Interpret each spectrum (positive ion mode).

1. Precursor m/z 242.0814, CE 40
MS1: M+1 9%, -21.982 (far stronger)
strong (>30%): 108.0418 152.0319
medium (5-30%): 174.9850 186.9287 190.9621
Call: Composition C9H17NNaO3S+; not identified further. Another ion of the same compound would help confirm this. It comes off at 2.3 min.

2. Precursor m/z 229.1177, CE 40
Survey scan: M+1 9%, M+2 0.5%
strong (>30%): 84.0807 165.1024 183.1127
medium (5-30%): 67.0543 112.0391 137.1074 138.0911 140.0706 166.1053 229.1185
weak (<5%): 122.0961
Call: Composition C10H17N2O4+; not identified further. Likely class: Carboxylic acids and derivatives. It comes off at 3.6 min.

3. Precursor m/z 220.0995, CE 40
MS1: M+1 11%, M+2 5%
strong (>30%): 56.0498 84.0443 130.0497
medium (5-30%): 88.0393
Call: Fragments: 130.0497 C5H8NO3+, 84.0443 C4H6NO+, 56.0498 C3H6N+. Composition C9H18NO3S+; not identified further. It comes off at 2.3 min.
Possible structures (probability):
- CCC[S+](C)CC(NC(C)=O)C(=O)O as [M]+ (in silico) (0.09)
- 2-acetamido-3-butan-2-ylsulfanylpropanoic acid, CCC(C)SCC(NC(C)=O)C(=O)O as [M+H]+ (0.06)
- 2-acetamido-3-butylsulfanylpropanoic acid, CCCCSCC(NC(C)=O)C(=O)O as [M+H]+ (0.05)
- CC[S+](CC)CC(NC(C)=O)C(=O)O as [M]+ (in silico) (0.04)
- not listed (0.76)

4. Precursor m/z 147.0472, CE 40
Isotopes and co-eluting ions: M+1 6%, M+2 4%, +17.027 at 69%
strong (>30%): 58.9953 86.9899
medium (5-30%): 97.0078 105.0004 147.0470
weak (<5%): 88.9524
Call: Assigned ions: 105.0004 C3H5O2S+, 86.9899 C3H3OS+, 58.9953 C2H3S+. Composition C6H11O2S+; not identified further. It comes off at 3.8 min.

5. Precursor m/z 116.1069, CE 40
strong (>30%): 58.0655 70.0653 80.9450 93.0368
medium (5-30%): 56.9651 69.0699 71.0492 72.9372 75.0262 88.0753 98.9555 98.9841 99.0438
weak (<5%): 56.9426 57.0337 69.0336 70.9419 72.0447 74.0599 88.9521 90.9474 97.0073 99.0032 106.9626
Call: Fragment formulas: 88.0753 C4H10NO+, 71.0492 C4H7O+, 70.0653 C4H8N+, 58.0655 C3H8N+. Composition C6H14NO+; not identified further. It comes off at 3.1 min.

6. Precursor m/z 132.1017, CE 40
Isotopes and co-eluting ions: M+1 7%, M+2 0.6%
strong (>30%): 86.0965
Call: C6H14NO2+; most likely C6H13NO2 as [M+H]+. No structure assigned. Likely class: Carboxylic acids and derivatives. It comes off at 2.6 min.
Possible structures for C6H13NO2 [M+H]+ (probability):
- Leucine, CC(C)CC(N)C(=O)O (0.50)
- Isoleucine, CCC(C)C(N)C(=O)O (0.06)
- not listed (0.44)

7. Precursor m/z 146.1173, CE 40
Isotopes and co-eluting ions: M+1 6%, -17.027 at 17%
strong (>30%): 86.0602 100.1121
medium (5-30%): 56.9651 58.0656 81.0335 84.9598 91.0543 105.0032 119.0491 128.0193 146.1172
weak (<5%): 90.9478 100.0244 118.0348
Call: Fragments: 100.1121 C6H14N+, 86.0602 C4H8NO+, 58.0656 C3H8N+. Composition C7H16NO2+; not identified further. Likely class: Carboxylic acids and derivatives. It comes off at 3.4 min.

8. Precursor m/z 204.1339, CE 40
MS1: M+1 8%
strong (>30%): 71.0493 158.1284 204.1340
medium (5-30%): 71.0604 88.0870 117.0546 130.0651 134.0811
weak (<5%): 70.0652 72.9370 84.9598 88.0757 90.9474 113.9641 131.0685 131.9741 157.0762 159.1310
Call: Assigned ions: 158.1284 C7H16N3O+, 71.0493 C4H7O+. C8H18N3O3+; most likely C8H17N3O3 as [M+H]+. No structure assigned. Likely class: Carboxylic acids and derivatives. It comes off at 3.8 min.

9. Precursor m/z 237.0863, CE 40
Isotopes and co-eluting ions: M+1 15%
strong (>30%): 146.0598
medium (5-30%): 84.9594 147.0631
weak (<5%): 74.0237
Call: Fragment formulas: 146.0598 C9H8NO+, 74.0237 C2H4NO2+. Composition C11H13N2O4+; not identified further. It comes off at 3.9 min.
Possible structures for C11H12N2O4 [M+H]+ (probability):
- 3-(3-hydroxy-2-oxo-2,3-dihydro-1H-indol-3-yl)-alanine, NC(CC1(O)C(=O)Nc2ccccc21)C(=O)O (0.18)
- O=C(O)C(Cc1c[nH]c2ccc(O)cc12)NO (0.06)
- Formylkynurenine, NC(CC(=O)c1ccccc1NC=O)C(=O)O (0.04)
- not listed (0.72)

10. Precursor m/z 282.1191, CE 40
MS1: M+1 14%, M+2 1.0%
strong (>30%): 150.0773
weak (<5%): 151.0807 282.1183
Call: Composition C11H16N5O4+; not identified further. Likely class: Purine nucleosides. It comes off at 3.7 min.

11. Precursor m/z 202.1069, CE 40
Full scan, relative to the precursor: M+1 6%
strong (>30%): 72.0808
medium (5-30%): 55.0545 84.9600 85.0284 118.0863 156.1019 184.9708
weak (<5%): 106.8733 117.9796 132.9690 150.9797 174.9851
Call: Fragment formulas: 118.0863 C5H12NO2+, 72.0808 C4H10N+. C9H16NO4+; most likely C9H15NO4 as [M+H]+. No structure assigned. Likely class: Carboxylic acids and derivatives. It comes off at 2.9 min.
Possible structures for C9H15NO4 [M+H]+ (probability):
- 3-methyl-2-(3-oxobutanoylamino)butanoic acid, CC(=O)CC(=O)NC(C(=O)O)C(C)C (0.27)
- 4-[(2S)-2-amino-3-methylbutanoyl]oxybut-2-enoic acid, CC(C)C(N)C(=O)OCC=CC(=O)O (0.11)
- not listed (0.62)

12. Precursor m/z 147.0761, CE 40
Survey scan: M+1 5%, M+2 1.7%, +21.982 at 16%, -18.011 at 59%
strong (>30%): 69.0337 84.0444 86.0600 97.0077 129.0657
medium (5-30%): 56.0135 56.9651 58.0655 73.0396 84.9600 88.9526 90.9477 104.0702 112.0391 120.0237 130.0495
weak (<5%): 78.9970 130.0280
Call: Losses: H2O (water) to 129.0657, CHNO (isocyanic acid) to 104.0702. [M+H]+ of C5H10N2O3. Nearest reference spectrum beta-Ureidoisobutyric acid, CC(CNC(N)=O)C(=O)O; the fit is partial, so an isomer is as likely. (Organic acids and derivatives > Organic carbonic acids and derivatives). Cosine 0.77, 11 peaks. It comes off at 2.4 min.

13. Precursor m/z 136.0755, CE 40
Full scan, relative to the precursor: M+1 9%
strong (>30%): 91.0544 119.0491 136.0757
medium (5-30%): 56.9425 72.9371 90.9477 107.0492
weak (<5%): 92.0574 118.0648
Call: Fragments: 119.0491 C8H7O+, 107.0492 C7H7O+, 91.0544 C7H7+. Composition C8H10NO+; not identified further. May be an in-source fragment. It comes off at 3.4 min.

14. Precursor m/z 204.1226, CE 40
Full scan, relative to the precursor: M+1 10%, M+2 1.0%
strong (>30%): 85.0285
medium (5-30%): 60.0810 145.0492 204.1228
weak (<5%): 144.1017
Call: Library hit: Acetylcarnitine; C9H18NO4; [M]+; CC(=O)OC(CC(=O)O)C[N+](C)(C)C. Lipid shorthand: CAR 2:0. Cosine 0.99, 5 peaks. It comes off at 4.8 min.

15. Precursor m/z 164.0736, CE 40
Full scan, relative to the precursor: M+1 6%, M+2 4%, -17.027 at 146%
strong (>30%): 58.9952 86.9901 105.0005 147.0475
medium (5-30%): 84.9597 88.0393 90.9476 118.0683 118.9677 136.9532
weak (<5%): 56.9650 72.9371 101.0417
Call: Fragment formulas: 147.0475 C6H11O2S+, 86.9901 C3H3OS+. Composition C6H14NO2S+; not identified further. It comes off at 3.7 min.

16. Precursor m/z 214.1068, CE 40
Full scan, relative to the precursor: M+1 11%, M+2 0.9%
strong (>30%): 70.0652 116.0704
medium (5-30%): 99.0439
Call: Fragments: 116.0704 C5H10NO2+, 99.0439 C5H7O2+, 70.0652 C4H8N+. Composition C10H16NO4+; not identified further. Likely class: Carboxylic acids and derivatives. It comes off at 3.8 min.

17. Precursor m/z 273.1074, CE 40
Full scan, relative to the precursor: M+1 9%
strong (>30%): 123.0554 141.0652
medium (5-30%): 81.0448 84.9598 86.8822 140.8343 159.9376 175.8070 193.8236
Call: Fragments: 141.0652 C6H9N2O2+, 123.0554 C6H7N2O+, 81.0448 C4H5N2+. Composition C11H17N2O6+; not identified further. It comes off at 3.3 min.

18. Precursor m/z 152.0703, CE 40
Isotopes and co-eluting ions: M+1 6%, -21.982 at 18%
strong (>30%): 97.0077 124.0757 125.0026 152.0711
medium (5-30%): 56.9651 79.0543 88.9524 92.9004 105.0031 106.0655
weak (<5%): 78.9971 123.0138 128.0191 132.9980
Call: Fragments: 124.0757 C7H10NO+, 106.0655 C7H8N+, 79.0543 C6H7+. Composition C8H10NO2+; not identified further. It comes off at 5.6 min.
Possible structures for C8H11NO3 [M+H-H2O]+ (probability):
- pyridoxine, Cc1ncc(CO)c(CO)c1O (0.30)
- not listed (0.70)

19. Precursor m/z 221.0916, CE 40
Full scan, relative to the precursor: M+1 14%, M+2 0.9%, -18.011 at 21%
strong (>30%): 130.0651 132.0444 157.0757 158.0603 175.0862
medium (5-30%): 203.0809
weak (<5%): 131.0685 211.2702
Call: Main product ions: 175.0862 C10H11N2O+, 158.0603 C10H8NO+, 132.0444 C8H6NO+, 130.0651 C9H8N+. C11H13N2O3+; most likely C11H12N2O3 as [M+H]+. No structure assigned. Likely class: Indoles and derivatives. It comes off at 3.8 min.
Possible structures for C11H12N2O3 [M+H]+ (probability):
- Oxindolylalanine, NC(CC1C(=O)Nc2ccccc21)C(=O)O (0.39)
- 2-amino-3-(3-hydroxyindol-3-yl)propanoic acid, NC(CC1(O)C=Nc2ccccc21)C(=O)O (0.05)
- 2-(3-amino-2-oxo-3,4-dihydro-1H-quinolin-4-yl)acetic acid, NC1C(=O)Nc2ccccc2C1CC(=O)O (0.04)
- NC1CC2(O)C(O)c3ccccc3N2C1=O (in silico) (0.03)
- not listed (0.49)

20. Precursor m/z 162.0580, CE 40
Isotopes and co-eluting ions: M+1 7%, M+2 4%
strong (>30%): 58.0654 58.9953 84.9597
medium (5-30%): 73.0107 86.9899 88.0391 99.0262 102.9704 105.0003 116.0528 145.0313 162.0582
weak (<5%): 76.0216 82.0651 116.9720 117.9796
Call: Peaks explained: 116.0528 C5H10NS+, 99.0262 C5H7S+, 86.9899 C3H3OS+, 73.0107 C3H5S+, 58.9953 C2H3S+, 58.0654 C3H8N+. C6H12NO2S+; most likely C6H11NO2S as [M+H]+. No structure assigned. Likely class: Carboxylic acids and derivatives. It comes off at 2.9 min.
Possible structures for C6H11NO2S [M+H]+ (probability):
- 2-ethyl-1,3-thiazolidine-4-carboxylic acid, CCC1NC(C(=O)O)CS1 (0.21)
- CC1(C)NC(C(=O)O)CS1 (0.20)
- not listed (0.59)

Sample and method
Organism: Canis lupus familiaris
Mass spectrometer: Thermo Q Exactive Orbitrap
Material: serum
Sample: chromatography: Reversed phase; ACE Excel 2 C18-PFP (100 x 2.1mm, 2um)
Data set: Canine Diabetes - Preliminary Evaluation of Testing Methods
